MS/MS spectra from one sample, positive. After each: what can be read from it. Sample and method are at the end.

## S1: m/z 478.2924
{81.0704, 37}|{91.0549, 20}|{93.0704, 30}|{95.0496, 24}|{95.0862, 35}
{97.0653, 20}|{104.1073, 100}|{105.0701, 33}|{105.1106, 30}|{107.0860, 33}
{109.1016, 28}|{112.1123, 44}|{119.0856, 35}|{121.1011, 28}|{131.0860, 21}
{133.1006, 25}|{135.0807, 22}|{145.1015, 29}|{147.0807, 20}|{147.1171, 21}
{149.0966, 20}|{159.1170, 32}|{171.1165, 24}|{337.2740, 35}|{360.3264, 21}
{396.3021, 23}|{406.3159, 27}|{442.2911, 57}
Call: Fragments are those of a lysophosphatidylethanolamine. Mass fits LPE 18:2, C23H44NO7P, as [M+H]+. tR 10.0 min.
Peaks:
337.2740 = C21H37O3+
171.1165 = C13H15+
159.1170 = C12H15+
149.0966 = C10H13O+
147.1171 = C11H15+
147.0807 = C10H11O+
145.1015 = C11H13+
135.0807 = C9H11O+
133.1006 = C10H13+
131.0860 = C10H11+
121.1011 = C9H13+
119.0856 = C9H11+
112.1123 = C7H14N+
109.1016 = C8H13+
107.0860 = C8H11+
105.0701 = C8H9+
97.0653 = C6H9O+
95.0862 = C7H11+
95.0496 = C6H7O+
93.0704 = C7H9+
91.0549 = C7H7+
81.0704 = C6H9+

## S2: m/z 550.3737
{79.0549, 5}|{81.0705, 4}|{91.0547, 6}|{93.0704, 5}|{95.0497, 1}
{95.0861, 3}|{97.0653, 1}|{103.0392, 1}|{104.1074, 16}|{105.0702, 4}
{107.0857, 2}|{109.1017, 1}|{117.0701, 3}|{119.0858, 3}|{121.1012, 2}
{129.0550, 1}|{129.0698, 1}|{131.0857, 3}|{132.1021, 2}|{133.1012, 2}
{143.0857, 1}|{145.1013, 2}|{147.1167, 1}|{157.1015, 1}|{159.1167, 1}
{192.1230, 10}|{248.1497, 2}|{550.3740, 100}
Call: Tentative composition C31H52NO7+. tR 10.0 min.
Peaks:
550.3740 = C31H52NO7+ (precursor)
248.1497 = C11H22NO5+
192.1230 = C8H18NO4+
159.1167 = C12H15+
157.1015 = C12H13+
147.1167 = C11H15+
145.1013 = C11H13+
143.0857 = C11H11+
133.1012 = C10H13+
132.1021 = C6H14NO2+
131.0857 = C10H11+
129.0698 = C10H9+
129.0550 = C6H9O3+
121.1012 = C9H13+
119.0858 = C9H11+
117.0701 = C9H9+
109.1017 = C8H13+
107.0857 = C8H11+
105.0702 = C8H9+
104.1074 = C5H14NO+
103.0392 = C4H7O3+
97.0653 = C6H9O+
95.0861 = C7H11+
95.0497 = C6H7O+
93.0704 = C7H9+
91.0547 = C7H7+
81.0705 = C6H9+
79.0549 = C6H7+

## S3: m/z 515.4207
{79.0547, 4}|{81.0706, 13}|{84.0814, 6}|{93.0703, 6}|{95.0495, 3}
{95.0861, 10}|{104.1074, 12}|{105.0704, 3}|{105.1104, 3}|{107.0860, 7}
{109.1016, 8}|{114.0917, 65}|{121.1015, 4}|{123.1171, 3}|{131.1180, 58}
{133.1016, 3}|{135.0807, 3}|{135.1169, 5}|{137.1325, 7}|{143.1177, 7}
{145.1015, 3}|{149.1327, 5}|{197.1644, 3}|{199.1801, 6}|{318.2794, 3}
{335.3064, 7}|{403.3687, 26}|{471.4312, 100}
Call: C32H55N2O3+; most likely C32H54N2O3 as [M+H]+. No structure assigned. tR 10.1 min.
Peaks:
471.4312 = C31H55N2O+
403.3687 = C26H47N2O+
335.3064 = C21H39N2O+
199.1801 = C11H23N2O+
149.1327 = C11H17+
143.1177 = C7H15N2O+
137.1325 = C10H17+
135.1169 = C10H15+
131.1180 = C6H15N2O+
121.1015 = C9H13+
114.0917 = C6H12NO+
109.1016 = C8H13+
107.0860 = C8H11+
104.1074 = C5H14NO+
95.0861 = C7H11+
93.0703 = C7H9+
84.0814 = C5H10N+
81.0706 = C6H9+
79.0547 = C6H7+

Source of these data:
Source given for the study: environmental samples
Mass spectrometer: Q Exactive
Material: seawater dissolved organic matter
Setting: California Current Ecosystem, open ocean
Extract: solid-phase extraction, PPL cartridge
Title: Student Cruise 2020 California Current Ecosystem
